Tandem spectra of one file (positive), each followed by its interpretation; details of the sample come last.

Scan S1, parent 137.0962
Big peaks, above 30% of base peak: 122.0729 [C8H10O+•]; 137.0962 [C9H13O+ precursor]; 67.0551 [C5H7+ (C4H6O lost)]; 109.1016 [C8H13+ (CO lost)]
Mid-size peaks, 10-30%: 107.0496 [C7H7O+ (C2H6 lost)]; 122.0367; 81.0706 [C6H9+ (C3H4O lost)]; 95.0861 [C7H11+ (C2H2O lost)]; 91.0549 [C7H7+ (C2H6O lost)]; 94.0419 [C6H6O+•]; 119.0857 [C9H11+ (H2O lost)]
Small peaks, below 10%: 79.0549 [C6H7+ (C3H6O lost)]; 121.0652 [C8H9O+ (CH4 lost)]; 93.0706 [C7H9+ (C2H4O lost)]; 95.0497 [C6H7O+ (C3H6 lost)]; 109.0652 [C7H9O+ (C2H4 lost)]; 55.0551 [C4H7+ (C5H6O lost)]; 69.0343 [C4H5O+ (C5H8 lost)]
-> Ion C9H13O+, likely [M+H]+ of C9H12O; structure open. Confidence 0.97. CE 27.5.
Candidates for C9H12O [M+H]+, with the chance of each: Mesitol, Cc1cc(C)c(O)c(C)c1 0.40; 2,4,4-trimethylcyclohexa-2,5-dien-1-one, CC1=CC(C)(C)C=CC1=O 0.20; 2,3,6-Trimethylphenol, Cc1ccc(C)c(O)c1C 0.06; 3,4,5-trimethylphenol, Cc1cc(O)cc(C)c1C 0.05; 2,3,5-trimethylphenol, Cc1cc(C)c(C)c(O)c1 0.04; not listed 0.25

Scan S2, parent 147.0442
Big peaks, above 30% of base peak: 91.0549 [C7H7+ (C2O2 lost)]; 119.0495 [C8H7O+ (CO lost)]; 147.0442 [C9H7O2+ precursor]
Mid-size peaks, 10-30%: 65.0394 [C5H5+ (C4H2O2 lost)]
Small peaks, below 10%: 119.0857
-> Composition C9H7O2+; not identified further. Confidence 1.00. CE 27.5.

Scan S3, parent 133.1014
Big peaks, above 30% of base peak: 105.0704 [C8H9+ (C2H4 lost)]; 91.0549 [C7H7+ (C3H6 lost)]; 133.1014 [C10H13+ precursor]
Mid-size peaks, 10-30%: 79.0550 [C6H7+ (C4H6 lost)]
Small peaks, below 10%: 67.0552 [C5H7+ (C5H6 lost)]; 103.0549 [C8H7+ (C2H6 lost)]; 131.0859; 55.0553 [C4H7+ (C6H6 lost)]
-> Composition C10H13+; not identified further. Likely class: Benzene and substituted derivatives. Confidence 1.00. CE 27.5.

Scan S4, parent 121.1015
Big peaks, above 30% of base peak: 105.0704 [C8H9+ (CH4 lost)]; 121.1015 [C9H13+ precursor]; 79.0550 [C6H7+ (C3H6 lost)]; 65.0394 [C5H5+ (C4H8 lost)]; 93.0705 [C7H9+ (C2H4 lost)]
Mid-size peaks, 10-30%: 91.0549 [C7H7+ (C2H6 lost)]; 103.0548; 107.0734; 119.0860; 95.0498; 111.0444; 53.0395 [C4H5+ (C5H8 lost)]
Small peaks, below 10%: 106.0788; 105.0456; 55.0186
-> Composition C9H13+; not identified further. Confidence 1.00. CE 27.5.

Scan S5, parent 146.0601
Big peaks, above 30% of base peak: 118.0654 [C8H8N+ (CO lost)]
Mid-size peaks, 10-30%: 91.0548 [C7H7+ (C2HNO lost)]; 146.0601 [C9H8NO+ precursor]
Small peaks, below 10%: 117.0577
-> Composition C9H8NO+; not identified further. Confidence 1.00. CE 27.5.

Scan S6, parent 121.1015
Big peaks, above 30% of base peak: 105.0704 [C8H9+ (CH4 lost)]; 121.1015 [C9H13+ precursor]; 79.0550 [C6H7+ (C3H6 lost)]
Mid-size peaks, 10-30%: 103.0548; 93.0705 [C7H9+ (C2H4 lost)]; 91.0549 [C7H7+ (C2H6 lost)]; 119.0859
Small peaks, below 10%: 95.0498; 53.0395 [C4H5+ (C5H8 lost)]; 106.0787; 107.0735
-> Composition C9H13+; not identified further. Confidence 1.00. CE 27.5.

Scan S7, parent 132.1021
Big peaks, above 30% of base peak: 86.0971 [C5H12N+ (CH2O2 lost)]
Mid-size peaks, 10-30%: 69.0707 [C5H9+ (CH5NO2 lost)]
-> Ion C6H14NO2+, likely [M+H]+ of C6H13NO2; structure open. Confidence 0.99. CE 27.5.
Candidates for C6H13NO2 [M+H]+, with the chance of each: Isoleucine, CCC(C)C(N)C(=O)O 0.31; Leucine, CC(C)CC(N)C(=O)O 0.09; Norleucine, CCCCC(N)C(=O)O 0.06; not listed 0.54

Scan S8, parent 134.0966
Big peaks, above 30% of base peak: 119.0733 [C8H9N+•]; 134.0966 [C9H12N+ precursor]
Mid-size peaks, 10-30%: 105.0704 [C8H9+ (CH3N lost)]; 118.0654
Small peaks, below 10%: 91.0547 [C7H7+ (C2H5N lost)]; 93.0705 [C7H9+ (C2H3N lost)]; 79.0550 [C6H7+ (C3H5N lost)]; 103.0547 [C8H7+ (CH5N lost)]
-> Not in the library, but it fragments like 3-metylindole (Cc1c[nH]c2ccccc12) offset by +2.0157 = +H2. 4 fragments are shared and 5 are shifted. That gives C9H11N ([M+H]+). Likely change: two more hydrogens (a reduced form). The link is tentative. CE 27.5.

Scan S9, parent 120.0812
Big peaks, above 30% of base peak: 120.0812 [C8H10N+ precursor]; 103.0548 [C8H7+ (NH3 lost)]
Mid-size peaks, 10-30%: 93.0706 [C7H9+ (HCN lost)]; 91.0549 [C7H7+ benzyl/tropylium]
Small peaks, below 10%: 95.0497; 53.0395 [C4H5+ (C4H5N lost)]; 92.0501
-> Putatively Phenylethanolamine (C8H11NO, [M+H-H2O]+): OC(CN)c1ccccc1. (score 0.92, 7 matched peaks). CE 27.5.

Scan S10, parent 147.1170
Big peaks, above 30% of base peak: 119.0860 [C9H11+ (C2H4 lost)]; 105.0704 [C8H9+ (C3H6 lost)]; 91.0549 [C7H7+ (C4H8 lost)]; 147.1170 [C11H15+ precursor]; 119.0495
Mid-size peaks, 10-30%: 117.0703 [C9H9+ (C2H6 lost)]; 55.0552 [C4H7+ (C7H8 lost)]
Small peaks, below 10%: 79.0549 [C6H7+ (C5H8 lost)]; 145.1014; 65.0395 [C5H5+ (C6H10 lost)]; 107.0861 [C8H11+ (C3H4 lost)]; 132.0937; 103.0546 [C8H7+ (C3H8 lost)]
-> Composition C11H15+; not identified further. Confidence 1.00. CE 27.5.

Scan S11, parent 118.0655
Big peaks, above 30% of base peak: 118.0655 [C8H8N+ precursor]; 91.0549 [C7H7+ (HCN lost)]
Mid-size peaks, 10-30%: 76.9337; 72.0816
Small peaks, below 10%: 56.9657; 94.9441; 55.0550; 53.0394 [C4H5+ (C4H3N lost)]; 95.0497; 69.9683; 59.0737; 59.9311
-> Composition C8H8N+; not identified further. Confidence 1.00. CE 27.5.

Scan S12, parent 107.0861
Big peaks, above 30% of base peak: 91.0549 [C7H7+ (CH4 lost)]; 107.0861 [C8H11+ precursor]
Mid-size peaks, 10-30%: 105.0704; 65.0395 [C5H5+ (C3H6 lost)]; 79.0550 [C6H7+ (C2H4 lost)]
-> Composition C8H11+; not identified further. Confidence 1.00. CE 27.5.
Candidates for C8H12O [M+H-H2O]+, with the chance of each: 2,5-dimethylcyclohexa-2,4-dien-1-ol, CC1=CC=C(C)C(O)C1 0.07; 1,5-dimethylcyclohexa-2,4-dien-1-ol, CC1=CC=CC(C)(O)C1 0.06; 1,4-dimethylcyclohexa-2,4-dien-1-ol, CC1=CCC(C)(O)C=C1 0.05; not listed 0.82

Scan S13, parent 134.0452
Big peaks, above 30% of base peak: 74.0245 [C2H4NO2+ (C2H4O2 lost)]; 88.0400 [C3H6NO2+ (CH2O2 lost)]
Mid-size peaks, 10-30%: 88.0764; 72.0816; 58.0661; 90.0920; 74.0608
Small peaks, below 10%: 70.0660; 119.0193; 71.0499; 56.0503 [C3H6N+ (CH2O4 lost)]; 79.0550; 101.0089; 57.0343 [C3H5O+ (CH3NO3 lost)]; 106.0653; 73.0291 [C3H5O2+ (CH3NO2 lost)]; 116.0345 [C4H6NO3+ (H2O lost)]; 100.0249
-> C4H7NO4, seen as [M+H]+; assigned to Aspartic acid, NC(CC(=O)O)C(=O)O. Confidence 0.98. CE 27.5.
Candidates for C4H7NO4 [M+H]+, with the chance of each: Aspartic acid, NC(CC(=O)O)C(=O)O 0.98; not listed 0.02

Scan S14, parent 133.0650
Big peaks, above 30% of base peak: 105.0704 [C8H9+ (CO lost)]; 133.0651 [C9H9O+ precursor]
Mid-size peaks, 10-30%: 91.0549 [C7H7+ (C2H2O lost)]; 79.0550 [C6H7+ (C3H2O lost)]; 103.0548 [C8H7+ (CH2O lost)]
Small peaks, below 10%: 115.0546 [C9H7+ (H2O lost)]; 131.0858; 117.0703; 118.0781
-> Ion C9H9O+, likely [M+H]+ of C9H8O; structure open. Confidence 0.73. CE 27.5.
Candidates for C9H8O [M+H]+, with the chance of each: 6-methyl-1-benzofuran, Cc1ccc2ccoc2c1 0.04; 4-Methylbenzofuran, Cc1cccc2occc12 0.03; 5-methyl-1-benzofuran, Cc1ccc2occc2c1 0.03; not listed 0.90

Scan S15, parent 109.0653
Big peaks, above 30% of base peak: 109.0653 [C7H9O+ precursor]; 67.0551 [C5H7+ (C2H2O lost)]; 81.0706 [C6H9+ (CO lost)]; 79.0550 [C6H7+ (CH2O lost)]
Mid-size peaks, 10-30%: 81.0343 [C5H5O+ (C2H4 lost)]; 53.0395 [C4H5+ (C3H4O lost)]; 91.0548 [C7H7+ (H2O lost)]
Small peaks, below 10%: 55.0188 [C3H3O+ (C4H6 lost)]; 55.0551 [C4H7+ (C3H2O lost)]; 65.0395 [C5H5+ (C2H4O lost)]; 94.0419; 69.0708; 107.0862
-> Ion C7H9O+, likely [M+H]+ of C7H8O; structure open. Confidence 0.98. CE 27.5.

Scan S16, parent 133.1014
Big peaks, above 30% of base peak: 133.1014 [C10H13+ precursor]; 105.0704 [C8H9+ (C2H4 lost)]; 91.0549 [C7H7+ (C3H6 lost)]
Mid-size peaks, 10-30%: 131.0859; 79.0550 [C6H7+ (C4H6 lost)]; 115.0547; 117.0704 [C9H9+ (CH4 lost)]
Small peaks, below 10%: 118.0781 [C9H10+•]; 93.0705 [C7H9+ (C3H4 lost)]; 103.0547 [C8H7+ (C2H6 lost)]
-> Composition C10H13+; not identified further. Likely class: Benzene and substituted derivatives. Confidence 1.00. CE 27.5.

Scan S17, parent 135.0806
Big peaks, above 30% of base peak: 91.0549 [C7H7+ (C2H4O lost)]; 79.0550 [C6H7+ (C3H4O lost)]; 107.0860 [C8H11+ (CO lost)]; 135.0806 [C9H11O+ precursor]; 105.0704 [C8H9+ (CH2O lost)]; 115.0546
Mid-size peaks, 10-30%: 117.0702 [C9H9+ (H2O lost)]; 55.0188 [C3H3O+ (C6H8 lost)]; 69.0344 [C4H5O+ (C5H6 lost)]; 93.0705 [C7H9+ (C2H2O lost)]; 109.0652 [C7H9O+ (C2H2 lost)]
Small peaks, below 10%: 65.0395 [C5H5+ (C4H6O lost)]; 119.0608; 95.0498 [C6H7O+ (C3H4 lost)]; 108.0813; 67.0551 [C5H7+ (C4H4O lost)]; 107.0497 [C7H7O+ (C2H4 lost)]; 53.0395 [C4H5+ (C5H6O lost)]
-> Composition C9H11O+; not identified further. Confidence 1.00. CE 27.5.

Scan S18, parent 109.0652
Big peaks, above 30% of base peak: 109.0652 [C7H9O+ precursor]; 81.0706 [C6H9+ (CO lost)]; 67.0551 [C5H7+ (C2H2O lost)]; 79.0549 [C6H7+ (CH2O lost)]
Mid-size peaks, 10-30%: 81.0342 [C5H5O+ (C2H4 lost)]; 53.0395 [C4H5+ (C3H4O lost)]; 91.0549 [C7H7+ (H2O lost)]
Small peaks, below 10%: 55.0188 [C3H3O+ (C4H6 lost)]; 65.0395 [C5H5+ (C2H4O lost)]; 55.0551 [C4H7+ (C3H2O lost)]; 94.0421 [C6H6O+•]; 69.0707
-> Ion C7H9O+, likely [M+H]+ of C7H8O; structure open. Confidence 0.97. CE 27.5.

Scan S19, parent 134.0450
Big peaks, above 30% of base peak: 74.0245 [C2H4NO2+ (C2H4O2 lost)]; 88.0400 [C3H6NO2+ (CH2O2 lost)]
Small peaks, below 10%: 70.0294 [C3H4NO+ (CH2O2 + H2O lost)]; 119.0191
-> C4H7NO4, seen as [M+H]+; assigned to Aspartic acid, NC(CC(=O)O)C(=O)O. Confidence 0.96. CE 27.5.
Candidates for C4H7NO4 [M+H]+, with the chance of each: Aspartic acid, NC(CC(=O)O)C(=O)O 0.96; not listed 0.04

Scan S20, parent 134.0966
Big peaks, above 30% of base peak: 134.0966 [C9H12N+ precursor]; 119.0733 [C8H9N+•]
Mid-size peaks, 10-30%: 105.0705 [C8H9+ (CH3N lost)]; 118.0656
Small peaks, below 10%: 91.0550 [C7H7+ (C2H5N lost)]; 93.0703 [C7H9+ (C2H3N lost)]
-> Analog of 3-metylindole (Cc1c[nH]c2ccccc12); mass difference +2.0157, +H2. (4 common, 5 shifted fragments) So [M+H]+ of C9H11N. Most simply two more hydrogens (a reduced form), position undetermined. The link is tentative. CE 27.5.

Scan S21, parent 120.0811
Big peaks, above 30% of base peak: 120.0812 [C8H10N+ precursor]; 103.0548 [C8H7+ (NH3 lost)]
Mid-size peaks, 10-30%: 93.0706 [C7H9+ (HCN lost)]; 91.0549 [C7H7+ (CH3N lost)]
Small peaks, below 10%: 53.0395 [C4H5+ (C4H5N lost)]; 95.0499
-> Composition C8H10N+; not identified further. Confidence 1.00. CE 27.5.

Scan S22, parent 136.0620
Big peaks, above 30% of base peak: 136.0620 [C5H6N5+ precursor]
Mid-size peaks, 10-30%: 119.0356 [C5H3N4+ (NH3 lost)]
Small peaks, below 10%: 131.0192; 91.0549; 94.0406 [C4H4N3+ (CH2N2 lost)]; 113.0089; 100.0250; 56.9656; 55.0187; 109.0515 [C4H5N4+ (HCN lost)]; 108.0814
-> Composition C5H6N5+; not identified further. Confidence 1.00. CE 27.5.

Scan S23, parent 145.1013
Big peaks, above 30% of base peak: 145.1013 [C11H13+ precursor]; 105.0704 [C8H9+ (C3H4 lost)]; 99.0446; 130.0780 [C10H10+•]
Mid-size peaks, 10-30%: 117.0702 [C9H9+ (C2H4 lost)]; 71.0500; 121.9665; 100.0762; 91.0549 [C7H7+ (C4H6 lost)]; 62.9300; 82.0659; 143.0856; 129.0703 [C10H9+ (CH4 lost)]
Small peaks, below 10%: 115.0547 [C9H7+ (C2H6 lost)]; 127.0394; 81.0341; 128.0625; 53.0395 [C4H5+ (C7H8 lost)]
-> Composition C11H13+; not identified further. Confidence 0.99. CE 27.5.

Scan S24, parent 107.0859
Big peaks, above 30% of base peak: 91.0549 [C7H7+ (CH4 lost)]
Mid-size peaks, 10-30%: 105.0704; 107.0860 [C8H11+ precursor]; 79.0550 [C6H7+ (C2H4 lost)]; 65.0395 [C5H5+ (C3H6 lost)]
-> Composition C8H11+; not identified further. Confidence 1.00. CE 27.5.
Candidates for C8H12O [M+H-H2O]+, with the chance of each: 2,5-dimethylcyclohexa-2,4-dien-1-ol, CC1=CC=C(C)C(O)C1 0.07; 1,5-dimethylcyclohexa-2,4-dien-1-ol, CC1=CC=CC(C)(O)C1 0.06; 1,4-dimethylcyclohexa-2,4-dien-1-ol, CC1=CCC(C)(O)C=C1 0.05; not listed 0.82

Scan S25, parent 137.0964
Big peaks, above 30% of base peak: 137.0963 [C9H13O+ precursor]; 122.0730 [C8H10O+•]; 67.0551 [C5H7+ (C4H6O lost)]; 122.0367; 109.1017 [C8H13+ (CO lost)]; 91.0549 [C7H7+ (C2H6O lost)]; 109.0653 [C7H9O+ (C2H4 lost)]; 94.0420 [C6H6O+•]; 81.0707 [C6H9+ (C3H4O lost)]
Mid-size peaks, 10-30%: 107.0497 [C7H7O+ (C2H6 lost)]; 95.0862 [C7H11+ (C2H2O lost)]; 95.0498 [C6H7O+ (C3H6 lost)]; 79.0550 [C6H7+ (C3H6O lost)]; 119.0860 [C9H11+ (H2O lost)]; 93.0705 [C7H9+ (C2H4O lost)]; 121.0653 [C8H9O+ (CH4 lost)]; 55.0552 [C4H7+ (C5H6O lost)]
Small peaks, below 10%: 53.0396 [C4H5+ (C5H8O lost)]
-> Ion C9H13O+, likely [M+H]+ of C9H12O; structure open. Confidence 0.96. CE 27.5.
Candidates for C9H12O [M+H]+, with the chance of each: Mesitol, Cc1cc(C)c(O)c(C)c1 0.40; 2,4,4-trimethylcyclohexa-2,5-dien-1-one, CC1=CC(C)(C)C=CC1=O 0.20; 2,3,6-Trimethylphenol, Cc1ccc(C)c(O)c1C 0.06; 3,4,5-trimethylphenol, Cc1cc(O)cc(C)c1C 0.05; 2,3,5-trimethylphenol, Cc1cc(C)c(C)c(O)c1 0.04; not listed 0.25

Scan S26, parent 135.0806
Big peaks, above 30% of base peak: 91.0549 [C7H7+ (C2H4O lost)]; 107.0860 [C8H11+ (CO lost)]; 79.0550 [C6H7+ (C3H4O lost)]; 135.0807 [C9H11O+ precursor]; 115.0546; 105.0704 [C8H9+ (CH2O lost)]
Mid-size peaks, 10-30%: 117.0703 [C9H9+ (H2O lost)]; 55.0188 [C3H3O+ (C6H8 lost)]; 93.0706 [C7H9+ (C2H2O lost)]; 108.0813; 69.0343 [C4H5O+ (C5H6 lost)]; 93.0454; 65.0394 [C5H5+ (C4H6O lost)]; 109.0651 [C7H9O+ (C2H2 lost)]; 67.0550 [C5H7+ (C4H4O lost)]; 95.0498 [C6H7O+ (C3H4 lost)]
Small peaks, below 10%: 107.0500 [C7H7O+ (C2H4 lost)]; 119.0605
-> Composition C9H11O+; not identified further. Confidence 1.00. CE 27.5.

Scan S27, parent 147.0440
Big peaks, above 30% of base peak: 91.0548 [C7H7+ (C2O2 lost)]; 119.0495 [C8H7O+ (CO lost)]; 147.0441 [C9H7O2+ precursor]
Mid-size peaks, 10-30%: 65.0394 [C5H5+ (C4H2O2 lost)]
-> Composition C9H7O2+; not identified further. Confidence 1.00. CE 27.5.

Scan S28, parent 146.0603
Big peaks, above 30% of base peak: 118.0656 [C8H8N+ (CO lost)]; 146.0603 [C9H8NO+ precursor]
Mid-size peaks, 10-30%: 91.0549 [C7H7+ (C2HNO lost)]; 128.0498 [C9H6N+ (H2O lost)]
Small peaks, below 10%: 117.0577
-> Composition C9H8NO+; not identified further. Confidence 1.00. CE 27.5.

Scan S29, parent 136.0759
Big peaks, above 30% of base peak: 136.0758 [C8H10NO+ precursor]; 108.0814 [C7H10N+ (CO lost)]; 91.0549 [C7H7+ (CH3NO lost)]
Mid-size peaks, 10-30%: 93.0705 [C7H9+ (HNCO lost)]; 93.0579 [C6H7N+•]; 80.0502 [C5H6N+ (C3H4O lost)]; 53.0395 [C4H5+ (C4H5NO lost)]; 122.0366; 95.0497 [C6H7O+ (C2H3N lost)]; 94.0418 [C6H6O+•]; 68.0503 [C4H6N+ (C4H4O lost)]
Small peaks, below 10%: 108.0891; 126.0554; 55.0187 [C3H3O+ (C5H7N lost)]; 81.0704 [C6H9+ (C2HNO lost)]; 67.0550 [C5H7+ (C3H3NO lost)]; 109.0109; 55.0552 [C4H7+ (C4H3NO lost)]
-> Composition C8H10NO+; not identified further. Confidence 0.98. CE 27.5.

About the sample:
Organism listed for the study: Juncus setchuensis
MS platform: Q Exactive
Project: Reference metabolome of Juncus setchuensis, several tissues, redundant spectra removed
